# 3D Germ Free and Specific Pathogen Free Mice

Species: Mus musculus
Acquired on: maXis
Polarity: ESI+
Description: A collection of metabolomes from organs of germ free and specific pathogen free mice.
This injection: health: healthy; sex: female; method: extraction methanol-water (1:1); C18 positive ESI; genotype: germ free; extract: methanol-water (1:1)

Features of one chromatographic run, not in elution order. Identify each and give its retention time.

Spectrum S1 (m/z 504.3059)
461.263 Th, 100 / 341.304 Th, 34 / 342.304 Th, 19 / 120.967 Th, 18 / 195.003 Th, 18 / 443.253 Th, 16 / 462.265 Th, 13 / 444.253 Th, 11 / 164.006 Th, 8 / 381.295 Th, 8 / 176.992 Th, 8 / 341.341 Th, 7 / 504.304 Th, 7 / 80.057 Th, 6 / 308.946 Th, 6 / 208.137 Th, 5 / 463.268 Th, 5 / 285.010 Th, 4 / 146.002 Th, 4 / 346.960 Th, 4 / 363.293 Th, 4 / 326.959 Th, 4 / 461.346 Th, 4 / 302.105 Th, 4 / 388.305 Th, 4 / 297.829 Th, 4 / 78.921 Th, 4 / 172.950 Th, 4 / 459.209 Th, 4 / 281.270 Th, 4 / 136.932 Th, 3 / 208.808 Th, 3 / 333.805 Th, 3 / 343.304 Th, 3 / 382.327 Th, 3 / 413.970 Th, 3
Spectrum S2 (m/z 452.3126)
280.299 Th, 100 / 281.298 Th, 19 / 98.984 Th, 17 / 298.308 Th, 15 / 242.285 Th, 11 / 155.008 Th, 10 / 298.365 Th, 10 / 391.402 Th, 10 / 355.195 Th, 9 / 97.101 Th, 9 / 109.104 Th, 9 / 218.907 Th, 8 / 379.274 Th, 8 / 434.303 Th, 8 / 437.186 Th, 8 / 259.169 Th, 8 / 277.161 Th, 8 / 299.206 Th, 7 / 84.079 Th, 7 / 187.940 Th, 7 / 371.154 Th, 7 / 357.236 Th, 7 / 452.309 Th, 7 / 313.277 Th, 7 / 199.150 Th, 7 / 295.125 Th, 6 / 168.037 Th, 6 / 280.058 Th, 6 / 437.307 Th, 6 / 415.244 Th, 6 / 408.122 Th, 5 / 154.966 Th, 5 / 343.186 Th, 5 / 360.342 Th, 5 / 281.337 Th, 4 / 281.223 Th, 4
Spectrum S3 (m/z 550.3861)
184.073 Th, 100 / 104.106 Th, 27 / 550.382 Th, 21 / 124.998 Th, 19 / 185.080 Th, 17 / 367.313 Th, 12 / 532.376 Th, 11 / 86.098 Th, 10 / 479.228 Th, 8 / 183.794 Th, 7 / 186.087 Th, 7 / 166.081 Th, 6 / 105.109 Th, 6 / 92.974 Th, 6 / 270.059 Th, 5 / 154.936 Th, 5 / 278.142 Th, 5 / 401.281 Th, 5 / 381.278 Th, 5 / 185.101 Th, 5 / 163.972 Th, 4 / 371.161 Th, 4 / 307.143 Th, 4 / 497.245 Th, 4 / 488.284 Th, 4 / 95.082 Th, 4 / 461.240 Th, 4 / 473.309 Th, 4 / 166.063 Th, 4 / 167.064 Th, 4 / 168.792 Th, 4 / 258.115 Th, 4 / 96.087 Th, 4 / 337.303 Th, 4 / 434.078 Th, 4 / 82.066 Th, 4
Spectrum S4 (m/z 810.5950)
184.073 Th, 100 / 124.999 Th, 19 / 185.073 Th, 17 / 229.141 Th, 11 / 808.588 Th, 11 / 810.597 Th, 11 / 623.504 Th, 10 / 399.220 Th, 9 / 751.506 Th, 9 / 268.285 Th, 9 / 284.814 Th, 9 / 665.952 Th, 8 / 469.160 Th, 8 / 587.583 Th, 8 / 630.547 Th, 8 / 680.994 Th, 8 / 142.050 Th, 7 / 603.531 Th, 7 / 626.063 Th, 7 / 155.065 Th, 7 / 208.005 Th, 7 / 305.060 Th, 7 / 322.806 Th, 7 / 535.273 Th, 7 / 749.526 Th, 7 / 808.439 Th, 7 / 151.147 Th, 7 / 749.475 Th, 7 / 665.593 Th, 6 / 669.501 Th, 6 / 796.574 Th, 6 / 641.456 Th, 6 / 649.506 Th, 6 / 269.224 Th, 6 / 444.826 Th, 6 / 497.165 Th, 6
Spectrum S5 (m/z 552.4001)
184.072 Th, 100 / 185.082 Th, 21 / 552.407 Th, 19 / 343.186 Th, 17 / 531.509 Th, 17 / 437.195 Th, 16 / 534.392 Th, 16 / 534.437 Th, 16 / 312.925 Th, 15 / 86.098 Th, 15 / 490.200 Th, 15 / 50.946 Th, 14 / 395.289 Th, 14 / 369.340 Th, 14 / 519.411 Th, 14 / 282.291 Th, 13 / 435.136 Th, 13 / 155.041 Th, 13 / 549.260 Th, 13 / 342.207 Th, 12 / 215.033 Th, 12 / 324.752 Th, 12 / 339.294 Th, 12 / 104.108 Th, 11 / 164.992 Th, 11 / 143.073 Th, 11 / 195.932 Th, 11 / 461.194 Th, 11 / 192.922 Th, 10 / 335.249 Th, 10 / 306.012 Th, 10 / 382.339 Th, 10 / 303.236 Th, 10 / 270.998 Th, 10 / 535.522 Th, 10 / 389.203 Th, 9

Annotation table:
S1 (504.3059): [M+Na]+ of C23H48NO7P. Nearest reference: LPE 18:0; the fit is partial. RT 7.4 min.
Peaks:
- 176.992 C3H7NaO5P+
- 195.003 C3H9NaO6P+
- 341.304 C21H41O3+ (loss of C2H7NNaO4P)
- 381.295 C21H42NaO4+ (loss of C2H6NO3P)
- 443.253 C21H41NaO6P+ (loss of C2H7NO)
- 461.263 C21H43NaO7P+ (loss of C2H5N)
- 504.304 C23H48NNaO7P+ precursor
S2 (452.3126): The ion is C22H47NO6P+. RT 7.2 min.
Peaks:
- 97.101 C7H13+
- 98.984 H4O4P+
- 242.285 C16H36N+
- 280.299 C19H38N+ (loss of C3H9O6P)
- 434.303 C22H45NO5P+ (loss of H2O)
- 452.309 C22H47NO6P+ precursor
S3 (550.3861): Level 3: LPC 20:1 | C28H56NO7P | [M+H]+. Double-bond position and branching are not determined. RT 7.6 min.
Peaks:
- 92.974 CH2O3P+
- 104.106 C5H14NO+
- 184.073 C5H15NO4P+
- 185.080 C9H13O4+
- 381.278 C19H42O5P+ (loss of C9H15NO2)
- 401.281 C22H42O4P+ (loss of C6H15NO3)
- 532.376 C28H55NO6P+ (loss of H2O)
- 550.382 C28H57NO7P+ precursor
S4 (810.5950): PC 38:4, C46H84NO8P, [M+H]+; phosphatidylcholine by its class-specific fragments. Sum composition; the individual chains are not resolved. RT 9.5 min.
Peaks:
- 124.999 C2H6O4P+
- 142.050 C6H8NO3+
- 184.073 C5H15NO4P+
- 603.531 C39H71O4+
- 630.547 C40H72NO4+ (loss of C6H13O4P)
- 641.456 C36H66O7P+ (loss of C10H19NO)
- 810.597 C46H85NO8P+ precursor
S5 (552.4001): Level 3: LPC 20:0 | C28H58NO7P | [M+H]+. The spectrum gives chain length, not branching or attachment site. RT 8.3 min.
Peaks:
- 104.108 C5H14NO+
- 143.073 C10H9N+•
- 184.072 C5H15NO4P+
- 185.082 C9H13O4+
- 343.186 C14H32O7P+
- 369.340 C26H43N+•
- 534.392 C28H57NO6P+ (loss of H2O)
- 552.407 C28H59NO7P+ precursor
